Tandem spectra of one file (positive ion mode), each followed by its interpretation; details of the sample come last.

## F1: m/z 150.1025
(68.050 : 17) "C4H6N+ (C4H6N2 lost)"
(82.065 : 4) "C5H8N+ (C3H4N2 lost)"
(87.004 : 8)
(89.060 : 7)
(109.076 : 31) "C6H9N2+ (C2H3N lost)"
(110.060 : 12)
(110.084 : 22)
(123.092 : 8) "C7H11N2+ (HCN lost)"
(133.076 : 25) "C8H9N2+ (NH3 lost)"
(150.102 : 100) "C8H12N3+ precursor"
Best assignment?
Ion formula C8H12N3+; adduct and structure open. tR 5.9 min.

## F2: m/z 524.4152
(57.070 : 21) "C4H9+"
(71.086 : 26) "C5H11+"
(73.029 : 66) "C3H5O2+"
(85.101 : 16) "C6H13+"
(89.060 : 100)
(117.091 : 5) "C6H13O2+"
(133.086 : 50)
(177.113 : 18)
(253.307 : 4)
(283.174 : 24) "C12H27O7+"
What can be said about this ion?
Ion C27H58NO8+, likely [M+NH4]+ of C27H54O8; structure open. Likely class: Carboxylic acids and derivatives. tR 5.7 min.
Possible structures for C27H54O8 [M+NH4]+ (probability): CCCCCCCCCCCCCCOCCOCCOCCOCCOCCOCCOC=O (in silico) 14%; not listed 86%

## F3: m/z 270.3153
(57.070 : 28) "C4H9+"
(68.938 : 3)
(71.086 : 24) "C5H11+"
(77.962 : 4)
(85.102 : 17) "C6H13+"
(109.013 : 4)
(158.156 : 4)
(192.891 : 3)
(225.110 : 6)
(270.317 : 100) "C18H40N+ precursor"
What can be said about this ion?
Ion formula C18H40N+; adduct and structure open. Likely class: Organonitrogen compounds. tR 5.7 min.

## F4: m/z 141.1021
(58.066 : 45) "C3H8N+ (C4H5NO lost)"
(59.061 : 49) "C2H7N2+ (C5H6O lost)"
(82.065 : 31) "C5H8N+ (C2H5NO lost)"
(85.040 : 15) "C3H5N2O+ (C4H8 lost)"
(99.055 : 44) "C4H7N2O+ (C3H6 lost)"
(99.092 : 100) "C5H11N2+ (C2H2O lost)"
(101.071 : 15) "C4H9N2O+ (C3H4 lost)"
(113.964 : 28)
(131.974 : 15)
(141.102 : 58) "C7H13N2O+ precursor"
Which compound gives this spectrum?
Ion C7H13N2O+, likely [M+H]+ of C7H12N2O; structure open. tR 5.7 min.

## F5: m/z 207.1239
(83.061 : 18) "C4H7N2+"
(115.964 : 11)
(124.087 : 28) "C6H10N3+ (C4H5NO lost)"
(125.071 : 7) "C6H9N2O+ (C4H6N2 lost)"
(148.087 : 32) "C8H10N3+ (C2H5NO lost)"
(149.071 : 18) "C8H9N2O+ (C2H6N2 lost)"
(165.114 : 100) "C8H13N4+ (C2H2O lost)"
(166.098 : 39) "C8H12N3O+ (C2H3N lost)"
(190.098 : 20) "C10H12N3O+ (NH3 lost)"
(207.124 : 34) "C10H15N4O+ precursor"
Identity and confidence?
Ion formula C10H15N4O+; adduct and structure open. tR 5.7 min.

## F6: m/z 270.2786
(55.055 : 2) "C4H7+"
(57.070 : 7) "C4H9+"
(60.045 : 5) "C2H6NO+"
(69.070 : 3) "C5H9+"
(71.086 : 5) "C5H11+"
(148.087 : 1)
(270.279 : 100) "C17H36NO+ precursor"
Best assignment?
Ion formula C17H36NO+; adduct and structure open. tR 5.9 min.

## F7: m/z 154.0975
(59.061 : 10) "C2H7N2+ (C5H5NO lost)"
(70.065 : 10) "C4H8N+ (C3H4N2O lost)"
(95.060 : 10) "C5H7N2+ (C2H5NO lost)"
(109.076 : 11) "C6H9N2+ (CH3NO lost)"
(112.087 : 23) "C5H10N3+ (C2H2O lost)"
(113.107 : 10)
(113.964 : 15)
(126.066 : 84) "C5H8N3O+ (C2H4 lost)"
(136.087 : 17) "C7H10N3+ (H2O lost)"
(154.097 : 100) "C7H12N3O+ precursor"
Which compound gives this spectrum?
Ion C7H12N3O+, likely [M+H]+ of C7H11N3O; structure open. tR 5.9 min.
Possible structures for C7H11N3O [M+H]+ (probability): N-Acetylhistamine, CC(=O)NCCc1c[nH]cn1 23%; not listed 77%

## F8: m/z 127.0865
(59.061 : 74) "C2H7N2+ (C4H4O lost)"
(68.050 : 24) "C4H6N+ (C2H5NO lost)"
(69.034 : 26) "C4H5O+ (C2H6N2 lost)"
(82.065 : 16) "C5H8N+ (CH3NO lost)"
(85.040 : 62) "C3H5N2O+ (C3H6 lost)"
(85.076 : 43) "C4H9N2+ (C2H2O lost)"
(86.060 : 17) "C4H8NO+ (C2H3N lost)"
(99.092 : 24) "C5H11N2+ (CO lost)"
(110.060 : 13) "C6H8NO+ (NH3 lost)"
(127.087 : 100) "C6H11N2O+ precursor"
What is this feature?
Ion formula C6H11N2O+; adduct and structure open. tR 5.7 min.

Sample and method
Source given for the study: environmental samples
Acquired on: Q Exactive
Preparation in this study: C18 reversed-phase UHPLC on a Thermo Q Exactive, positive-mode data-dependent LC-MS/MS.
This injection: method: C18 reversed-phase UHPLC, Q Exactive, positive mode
Project: EMP 500 Metabolomics
